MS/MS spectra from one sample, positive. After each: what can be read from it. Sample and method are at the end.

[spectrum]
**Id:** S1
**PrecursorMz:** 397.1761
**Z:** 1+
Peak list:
70.0655 <1>
72.0811 <13> = C4H10N+
86.0966 <1>
107.0492 <26> = C7H7O+
114.0918 <1>
121.0650 <1>
147.0438 <1>
149.0598 <9> = C9H9O2+
178.0500 <23> = C9H8NO3+
178.0842 <1>
190.0496 <1>
199.0744 <1>
220.1334 <21> = C13H18NO2+ (C9H7NO3 lost)
232.0970 <28> = C13H14NO3+ (C9H11NO2 lost)
249.1233 <2> = C13H17N2O3+ (C9H8O2 lost)
397.1760 <100> = C22H25N2O5+ precursor
Interpretation: Likely formula C22H24N2O5 ([M+H]+, ion C22H25N2O5+). Confidence 0.73. RT 2.7 min.

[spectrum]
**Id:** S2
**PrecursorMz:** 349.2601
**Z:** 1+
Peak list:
58.0655 <4>
70.0654 <16>
72.0811 <18>
84.0810 <20>
86.0965 <12>
112.1121 <93> = C7H14N+
129.1386 <78> = C7H17N2+
147.0441 <61> = C9H7O2+
149.0235 <5>
153.0181 <19>
167.0703 <9>
195.0289 <5>
203.2224 <5>
204.1020 <76> = C12H14NO2+ (C7H19N3 lost)
247.0600 <6>
261.1599 <15>
275.1752 <34> = C16H23N2O2+ (C3H10N2 lost)
278.1866 <6>
303.0861 <8>
331.2477 <5>
332.2329 <8>
349.2596 <100> = C19H33N4O2+ precursor
Interpretation: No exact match. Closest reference: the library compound, CCc1ccc(C(=O)NCCCNCCCCNCCCN)cc1 ([M+H]+ 335.2805), shifted by +13.9793 (+O -H2). That gives C19H32N4O2 ([M+H]+). Treat the relationship as a lead only. RT 2.6 min.

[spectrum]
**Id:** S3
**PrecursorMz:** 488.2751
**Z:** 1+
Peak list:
70.0655 <33> = C4H8N+
72.0811 <27> = C4H10N+
84.0445 <4>
84.0810 <13> = C5H10N+
86.0965 <19> = C5H12N+
100.0756 <6> = C5H10NO+
123.0440 <9> = C7H7O2+
129.1025 <9> = C6H13N2O+
137.0597 <23> = C8H9O2+
141.1022 <6> = C7H13N2O+
165.0546 <11> = C9H9O3+
169.0964 <7> = C8H13N2O2+
173.1285 <16> = C8H17N2O2+
177.0547 <4> = C10H9O3+
178.0584 <3>
179.0714 <8>
201.1238 <7> = C9H17N2O3+
222.1125 <35> = C12H16NO3+
236.1283 <100> = C13H18NO3+
250.1442 <5> = C14H20NO3+
471.2482 <15> = C26H35N2O6+ (NH3 lost)
488.2755 <76> = C26H38N3O6+ precursor
Interpretation: The ion is C26H38N3O6+. Confidence 0.99. RT 2.8 min.

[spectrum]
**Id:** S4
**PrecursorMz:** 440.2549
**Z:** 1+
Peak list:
70.0655 <2>
72.0811 <39> = C4H10N+
84.0809 <1>
86.0966 <1>
100.0757 <1>
107.0491 <7>
112.1121 <2>
119.0492 <4> = C8H7O+
147.0441 <64> = C9H7O2+
149.0597 <3> = C9H9O2+
205.1338 <3> = C12H17N2O+
206.1177 <100> = C12H16NO2+
218.1176 <4>
223.1444 <12> = C12H19N2O2+
276.2070 <3> = C16H26N3O+ (C9H8O3 lost)
277.1913 <26> = C16H25N2O2+ (C9H9NO2 lost)
294.2178 <56> = C16H28N3O2+ (C9H6O2 lost)
351.1708 <1>
423.2283 <6> = C25H31N2O4+ (NH3 lost)
440.2547 <40> = C25H34N3O4+ precursor
Interpretation: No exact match. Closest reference: Dicoumaroyl Spermidine, O=C(C=Cc1ccc(O)cc1)NCCCCNCCCNC(=O)C=Cc1ccc(O)cc1 ([M+H]+ 438.2387), shifted by +2.0157 (+H2). Likely C25H33N3O4, observed as [M+H]+. Treat the relationship as a lead only. RT 2.7 min.

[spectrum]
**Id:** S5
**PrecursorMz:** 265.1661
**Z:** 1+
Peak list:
70.0657 <3>
72.0811 <39> = C4H10N+ (C9H11N3O2 lost)
74.0717 <12>
84.0809 <5> = C5H10N+ (C8H11N3O2 lost)
86.0966 <4> = C5H12N+ (C8H9N3O2 lost)
89.1074 <6> = C4H13N2+ (C9H8N2O2 lost)
107.0497 <3>
114.1025 <12> = C5H12N3+ (C8H9NO2 lost)
120.0807 <4> = C8H10N+ (C5H11N3O2 lost)
121.0284 <19> = C7H5O2+ (C6H16N4 lost)
128.1185 <27> = C6H14N3+ (C7H7NO2 lost)
129.1020 <6> = C6H13N2O+ (C7H8N2O lost)
145.1448 <89> = C6H17N4+ (C7H4O2 lost)
147.0441 <2>
177.0549 <7>
191.1179 <31> = C11H15N2O+ (C2H6N2O lost)
192.1019 <49> = C11H14NO2+ (C2H7N3 lost)
206.0273 <9>
209.1290 <16> = C11H17N2O2+ (C2H4N2 lost)
234.1238 <7> = C12H16N3O2+ (CH5N lost)
248.1404 <6>
265.1661 <100> = C13H21N4O2+ precursor
Interpretation: Ion formula probably C13H21N4O2+. Confidence 0.79. RT 2.7 min.

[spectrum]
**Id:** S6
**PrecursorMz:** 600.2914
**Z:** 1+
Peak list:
70.0655 <12> = C4H8N+
72.0811 <7> = C4H10N+
84.0809 <11> = C5H10N+
110.0966 <5> = C7H12N+
111.0440 <9> = C6H7O2+
119.0490 <4> = C8H7O+
125.0710 <5> = C6H9N2O+
147.0441 <100> = C9H7O2+
150.0915 <45> = C9H12NO+
180.1020 <35> = C10H14NO2+
198.1125 <19> = C10H16NO3+
204.1021 <94> = C12H14NO2+
216.1232 <19> = C10H18NO4+
234.1341 <7> = C10H20NO5+
273.1599 <26> = C16H21N2O2+
275.1755 <19> = C16H23N2O2+
292.2017 <8> = C16H26N3O2+
370.2127 <15> = C21H28N3O3+
382.2130 <10> = C22H28N3O3+
400.2240 <13> = C22H30N3O4+
516.2488 <19> = C30H34N3O5+ (CH8O4 lost)
546.2590 <10> = C31H36N3O6+ (3 H2O lost)
Interpretation: Likely formula C31H41N3O9 ([M+H]+, ion C31H42N3O9+). Confidence 0.95. RT 2.8 min.
Possible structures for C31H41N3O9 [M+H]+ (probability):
- O=C(C=Cc1ccc(O)cc1)NCCCN(CCCCNCC(=O)C(O)C(O)C(O)CO)C(=O)C=Cc1ccc(O)cc1 (in silico), p=0.14
- not listed, p=0.86

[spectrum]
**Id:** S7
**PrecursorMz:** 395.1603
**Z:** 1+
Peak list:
72.0811 <8> = C4H10N+
91.0543 <1>
119.0493 <6> = C8H7O+
147.0441 <87> = C9H7O2+
178.0500 <35> = C9H8NO3+
218.1178 <16> = C13H16NO2+ (C9H7NO3 lost)
232.0970 <36> = C13H14NO3+ (C9H9NO2 lost)
249.1235 <23> = C13H17N2O3+ (C9H6O2 lost)
275.1028 <3>
395.1604 <100> = C22H23N2O5+ precursor
Interpretation: Likely formula C22H22N2O5 ([M+H]+, ion C22H23N2O5+). Confidence 0.83. RT 2.8 min.

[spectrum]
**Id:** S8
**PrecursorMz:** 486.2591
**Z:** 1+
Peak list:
70.0655 <5> = C4H8N+
72.0811 <12> = C4H10N+
84.0809 <4> = C5H10N+
86.0966 <4>
112.1121 <5> = C7H14N+
123.0440 <3>
129.1023 <3>
145.0284 <26> = C9H5O2+
155.1179 <3>
163.0390 <10> = C9H7O3+
165.0548 <5> = C9H9O3+
177.0547 <100> = C10H9O3+
220.0969 <15> = C12H14NO3+
222.1126 <13> = C12H16NO3+
234.1126 <76> = C13H16NO3+
236.1284 <14> = C13H18NO3+
293.1859 <11> = C16H25N2O3+ (C10H11NO3 lost)
307.2019 <4>
310.2126 <36> = C16H28N3O3+ (C10H8O3 lost)
324.2284 <7> = C17H30N3O3+ (C9H6O3 lost)
469.2336 <14> = C26H33N2O6+ (NH3 lost)
486.2598 <66> = C26H36N3O6+ precursor
Interpretation: Likely formula C26H35N3O6 ([M+H]+, ion C26H36N3O6+). Confidence 0.98. RT 2.8 min.
Possible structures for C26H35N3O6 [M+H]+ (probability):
- COc1cc(C=CC(=O)NCCCNCCCCNC(=O)CCc2ccc(O)c(O)c2)ccc1O (in silico), p=0.20
- not listed, p=0.80

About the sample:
Source given for the study: environmental samples
Mass spectrometer: Q Exactive
Method: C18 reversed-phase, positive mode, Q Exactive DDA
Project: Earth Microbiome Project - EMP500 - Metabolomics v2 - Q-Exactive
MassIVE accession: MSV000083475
